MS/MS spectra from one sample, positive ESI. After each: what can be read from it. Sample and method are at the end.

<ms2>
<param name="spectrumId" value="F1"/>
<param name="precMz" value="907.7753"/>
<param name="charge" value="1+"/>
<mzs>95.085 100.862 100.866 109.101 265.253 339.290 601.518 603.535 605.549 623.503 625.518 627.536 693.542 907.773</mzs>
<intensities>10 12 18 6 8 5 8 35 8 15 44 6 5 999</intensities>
<label>"C7H11+" "" "" "C8H13+" "C18H33O+" "C21H39O3+" "" "C39H71O4+" "" "C39H68NaO4+" "" "C41H71O4+" "C43H74NaO5+" "C57H104NaO6+ (precursor)"</label>
</ms2>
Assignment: Tentative composition C57H104NaO6+. RT = 783 s CE 35.

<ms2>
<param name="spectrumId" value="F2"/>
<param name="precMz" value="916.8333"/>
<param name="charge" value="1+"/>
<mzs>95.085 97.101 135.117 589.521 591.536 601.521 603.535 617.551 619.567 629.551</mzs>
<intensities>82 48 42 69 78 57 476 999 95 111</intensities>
<label>"C7H11+" "C7H13+" "C10H15+" "C38H69O4+" "C38H71O4+" "C39H69O4+" "C39H71O4+" "C40H73O4+" "C40H75O4+" "C41H73O4+"</label>
</ms2>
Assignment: Lipid: TG 55:3 (C58H106O6, [M+NH4]+). RT = 782 s CE 35.

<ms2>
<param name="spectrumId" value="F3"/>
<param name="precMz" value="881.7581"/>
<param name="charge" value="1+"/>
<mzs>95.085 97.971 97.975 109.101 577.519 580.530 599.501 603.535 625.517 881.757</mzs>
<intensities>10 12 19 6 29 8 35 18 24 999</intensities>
<label>"C7H11+" "" "" "C8H13+" "C37H69O4+" "" "" "C39H71O4+" "C39H70NaO4+" "C55H102NaO6+ (precursor)"</label>
</ms2>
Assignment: C55H102NaO6+; most likely C55H102O6 as [M+Na]+. No structure assigned. Likely class: Glycerolipids. RT = 779 s CE 35.

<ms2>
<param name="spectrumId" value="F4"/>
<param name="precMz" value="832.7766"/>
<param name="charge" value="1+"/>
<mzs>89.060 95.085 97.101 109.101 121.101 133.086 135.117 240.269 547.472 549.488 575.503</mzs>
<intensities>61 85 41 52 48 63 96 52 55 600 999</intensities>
<label>"" "C7H11+" "C7H13+" "C8H13+" "C9H13+" "" "C10H15+" "C16H34N+" "C35H63O4+" "C35H65O4+" "C37H67O4+"</label>
</ms2>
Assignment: C53H102NO5+; most likely C53H98O5 as [M+NH4]+. No structure assigned. Likely class: Glycerolipids. RT = 780 s CE 35.

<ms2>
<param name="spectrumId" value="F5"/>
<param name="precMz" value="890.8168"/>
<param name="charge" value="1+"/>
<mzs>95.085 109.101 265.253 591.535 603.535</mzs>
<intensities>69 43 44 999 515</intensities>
<label>"C7H11+" "C8H13+" "C18H33O+" "C38H71O4+" "C39H71O4+"</label>
</ms2>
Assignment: Lipid: TG 53:2 (C56H104O6, [M+NH4]+). Only the total of carbons and double bonds is known. RT = 781 s CE 35.

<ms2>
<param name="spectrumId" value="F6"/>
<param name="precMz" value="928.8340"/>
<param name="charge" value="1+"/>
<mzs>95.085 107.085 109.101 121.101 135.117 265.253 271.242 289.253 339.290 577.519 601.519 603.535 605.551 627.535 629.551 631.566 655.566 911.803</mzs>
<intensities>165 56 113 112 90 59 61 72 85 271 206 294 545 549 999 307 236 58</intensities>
<label>"C7H11+" "C8H11+" "C8H13+" "C9H13+" "C10H15+" "C18H33O+" "C20H31+" "C20H33O+" "C21H39O3+" "C37H69O4+" "C39H69O4+" "C39H71O4+" "C39H73O4+" "C41H71O4+" "C41H73O4+" "C41H75O4+" "C43H75O4+" "C59H107O6+ loss of NH3"</label>
</ms2>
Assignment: triacylglycerol; TG 56:4; C59H106O6; [M+NH4]+. Sum composition; the individual chains are not resolved. RT = 785 s CE 35.

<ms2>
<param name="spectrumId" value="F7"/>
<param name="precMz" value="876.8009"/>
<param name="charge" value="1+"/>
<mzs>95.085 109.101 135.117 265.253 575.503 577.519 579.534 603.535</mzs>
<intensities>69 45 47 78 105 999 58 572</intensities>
<label>"C7H11+" "C8H13+" "C10H15+" "C18H33O+" "C37H67O4+" "C37H69O4+" "C37H71O4+" "C39H71O4+"</label>
</ms2>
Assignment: Level 3: TG 52:2 | C55H102O6 | [M+NH4]+. RT = 779 s CE 35.

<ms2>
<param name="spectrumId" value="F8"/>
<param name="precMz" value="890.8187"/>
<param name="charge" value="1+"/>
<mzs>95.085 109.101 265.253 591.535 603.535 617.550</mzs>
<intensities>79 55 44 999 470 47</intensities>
<label>"C7H11+" "C8H13+" "C18H33O+" "C38H71O4+" "C39H71O4+" "C40H73O4+"</label>
</ms2>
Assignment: [M+NH4]+ of TG 53:2, C56H104O6 (rule-based lipid annotation). Only the total of carbons and double bonds is known. RT = 784 s CE 35.

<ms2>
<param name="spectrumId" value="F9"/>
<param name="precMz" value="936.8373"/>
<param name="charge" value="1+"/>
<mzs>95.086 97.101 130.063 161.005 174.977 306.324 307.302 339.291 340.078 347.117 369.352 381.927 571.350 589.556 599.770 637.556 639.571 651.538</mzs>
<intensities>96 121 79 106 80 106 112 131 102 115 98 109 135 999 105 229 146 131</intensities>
<label>"C7H11+" "C7H13+" "" "" "" "" "" "C24H37N+•" "" "" "C27H45+" "" "" "C39H73O3+" "" "C43H73O3+" "C43H75O3+" ""</label>
</ms2>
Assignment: C61H110NO5+; most likely C61H106O5 as [M+NH4]+. No structure assigned. Likely class: Glycerolipids. RT = 781 s CE 35.

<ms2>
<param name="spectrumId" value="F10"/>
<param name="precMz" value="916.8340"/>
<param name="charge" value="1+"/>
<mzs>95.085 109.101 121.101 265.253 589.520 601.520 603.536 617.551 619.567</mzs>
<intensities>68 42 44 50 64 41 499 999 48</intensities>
<label>"C7H11+" "C8H13+" "C9H13+" "C18H33O+" "C38H69O4+" "C39H69O4+" "C39H71O4+" "C40H73O4+" "C40H75O4+"</label>
</ms2>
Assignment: Lipid: TG 55:3 (C58H106O6, [M+NH4]+). RT = 785 s CE 35.

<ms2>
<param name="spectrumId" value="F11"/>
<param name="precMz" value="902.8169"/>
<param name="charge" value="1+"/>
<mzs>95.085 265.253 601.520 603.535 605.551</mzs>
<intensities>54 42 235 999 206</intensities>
<label>"C7H11+" "C18H33O+" "C39H69O4+" "C39H71O4+" "C39H73O4+"</label>
</ms2>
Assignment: Lipid: TG 54:3 (C57H104O6, [M+NH4]+). Sum composition; the individual chains are not resolved. RT = 781 s CE 35.

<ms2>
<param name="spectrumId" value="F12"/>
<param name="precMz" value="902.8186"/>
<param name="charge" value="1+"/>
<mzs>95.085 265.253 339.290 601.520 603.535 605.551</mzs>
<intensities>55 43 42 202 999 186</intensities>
<label>"C7H11+" "C18H33O+" "C21H39O3+" "C39H69O4+" "C39H71O4+" "C39H73O4+"</label>
</ms2>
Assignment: triacylglycerol; TG 54:3; C57H104O6; [M+NH4]+. RT = 784 s CE 35.

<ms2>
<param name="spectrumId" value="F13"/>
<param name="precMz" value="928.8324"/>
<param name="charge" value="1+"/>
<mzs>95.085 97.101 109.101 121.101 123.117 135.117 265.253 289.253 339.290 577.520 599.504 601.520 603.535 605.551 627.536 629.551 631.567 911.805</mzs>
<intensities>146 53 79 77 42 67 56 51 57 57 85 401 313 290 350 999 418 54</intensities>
<label>"C7H11+" "C7H13+" "C8H13+" "C9H13+" "C9H15+" "C10H15+" "C18H33O+" "C20H33O+" "C21H39O3+" "C37H69O4+" "C39H67O4+" "C39H69O4+" "C39H71O4+" "C39H73O4+" "C41H71O4+" "C41H73O4+" "C41H75O4+" "C59H107O6+ loss of NH3"</label>
</ms2>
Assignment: [M+NH4]+ of TG 56:4, C59H106O6 (rule-based lipid annotation). RT = 781 s CE 35.

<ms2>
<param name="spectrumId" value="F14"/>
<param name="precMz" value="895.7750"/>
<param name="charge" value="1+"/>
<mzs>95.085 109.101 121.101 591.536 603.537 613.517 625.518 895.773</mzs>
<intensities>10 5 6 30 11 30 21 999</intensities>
<label>"C7H11+" "C8H13+" "C9H13+" "C38H71O4+" "C39H71O4+" "" "C39H70NaO4+" "C56H104NaO6+ (precursor)"</label>
</ms2>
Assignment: C56H104NaO6+; most likely C56H104O6 as [M+Na]+. No structure assigned. RT = 786 s CE 35.

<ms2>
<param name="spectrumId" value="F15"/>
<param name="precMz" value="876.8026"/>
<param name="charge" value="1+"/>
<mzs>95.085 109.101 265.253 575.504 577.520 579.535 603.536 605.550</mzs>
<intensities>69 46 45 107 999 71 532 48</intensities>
<label>"C7H11+" "C8H13+" "C18H33O+" "C37H67O4+" "C37H69O4+" "C37H71O4+" "C39H71O4+" "C39H73O4+"</label>
</ms2>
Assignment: Level 3: TG 52:2 | C55H102O6 | [M+NH4]+. RT = 785 s CE 35.

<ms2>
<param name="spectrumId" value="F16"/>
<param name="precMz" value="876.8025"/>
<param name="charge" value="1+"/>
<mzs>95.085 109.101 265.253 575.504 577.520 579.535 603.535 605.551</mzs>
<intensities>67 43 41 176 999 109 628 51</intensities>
<label>"C7H11+" "C8H13+" "C18H33O+" "C37H67O4+" "C37H69O4+" "C37H71O4+" "C39H71O4+" "C39H73O4+"</label>
</ms2>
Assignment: Level 3: TG 52:2 | C55H102O6 | [M+NH4]+. Sum composition; the individual chains are not resolved. RT = 782 s CE 35.

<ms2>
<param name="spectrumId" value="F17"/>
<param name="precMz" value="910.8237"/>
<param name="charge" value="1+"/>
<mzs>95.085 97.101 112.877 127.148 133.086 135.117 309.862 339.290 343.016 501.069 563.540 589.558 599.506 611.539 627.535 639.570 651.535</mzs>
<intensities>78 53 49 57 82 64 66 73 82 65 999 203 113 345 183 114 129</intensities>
<label>"C7H11+" "C7H13+" "" "C9H19+" "" "C10H15+" "" "C21H39O3+" "" "" "C37H71O3+" "" "" "C41H71O3+" "C41H71O4+" "C43H75O3+" ""</label>
</ms2>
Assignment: Composition C59H108NO5+; not identified further. Likely class: Glycerolipids. RT = 785 s CE 35.

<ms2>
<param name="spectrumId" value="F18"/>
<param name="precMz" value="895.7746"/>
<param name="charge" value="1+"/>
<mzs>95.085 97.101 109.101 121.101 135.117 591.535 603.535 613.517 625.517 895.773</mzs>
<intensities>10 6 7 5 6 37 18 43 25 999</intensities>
<label>"C7H11+" "C7H13+" "C8H13+" "C9H13+" "C10H15+" "C38H71O4+" "C39H71O4+" "" "C39H70NaO4+" "C56H104NaO6+ (precursor)"</label>
</ms2>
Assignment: C56H104NaO6+; most likely C56H104O6 as [M+Na]+. No structure assigned. Likely class: Glycerolipids. RT = 783 s CE 35.

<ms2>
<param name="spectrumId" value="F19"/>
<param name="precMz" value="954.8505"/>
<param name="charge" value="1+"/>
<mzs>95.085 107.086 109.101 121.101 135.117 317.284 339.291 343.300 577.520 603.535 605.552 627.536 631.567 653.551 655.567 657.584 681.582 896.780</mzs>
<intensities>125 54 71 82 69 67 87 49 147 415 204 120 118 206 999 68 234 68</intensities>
<label>"C7H11+" "C8H11+" "C8H13+" "C9H13+" "C10H15+" "C22H37O+" "C21H39O3+" "C24H39O+" "C37H69O4+" "C39H71O4+" "C39H73O4+" "C41H71O4+" "C41H75O4+" "C43H73O4+" "C43H75O4+" "C43H77O4+" "C45H77O4+" ""</label>
</ms2>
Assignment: Lipid: TG 58:5 (C61H108O6, [M+NH4]+). Sum composition; the individual chains are not resolved. RT = 784 s CE 35.

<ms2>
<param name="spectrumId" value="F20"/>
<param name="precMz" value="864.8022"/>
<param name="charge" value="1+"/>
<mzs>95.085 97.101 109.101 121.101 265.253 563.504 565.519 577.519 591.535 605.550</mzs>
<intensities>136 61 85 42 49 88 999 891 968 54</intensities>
<label>"C7H11+" "C7H13+" "C8H13+" "C9H13+" "C18H33O+" "C36H67O4+" "C36H69O4+" "C37H69O4+" "C38H71O4+" "C39H73O4+"</label>
</ms2>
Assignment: Level 3: TG 51:1 | C54H102O6 | [M+NH4]+. RT = 780 s CE 35.

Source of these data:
Organism or sample type: Homo sapiens
Mass spectrometer: Obitrap ID-X Tribrid
Clinical group: deceased body donor
Material: tibial bone
Time: 2-10 days (fresh, pre-placement)
Decomposition stage: Fresh
Method: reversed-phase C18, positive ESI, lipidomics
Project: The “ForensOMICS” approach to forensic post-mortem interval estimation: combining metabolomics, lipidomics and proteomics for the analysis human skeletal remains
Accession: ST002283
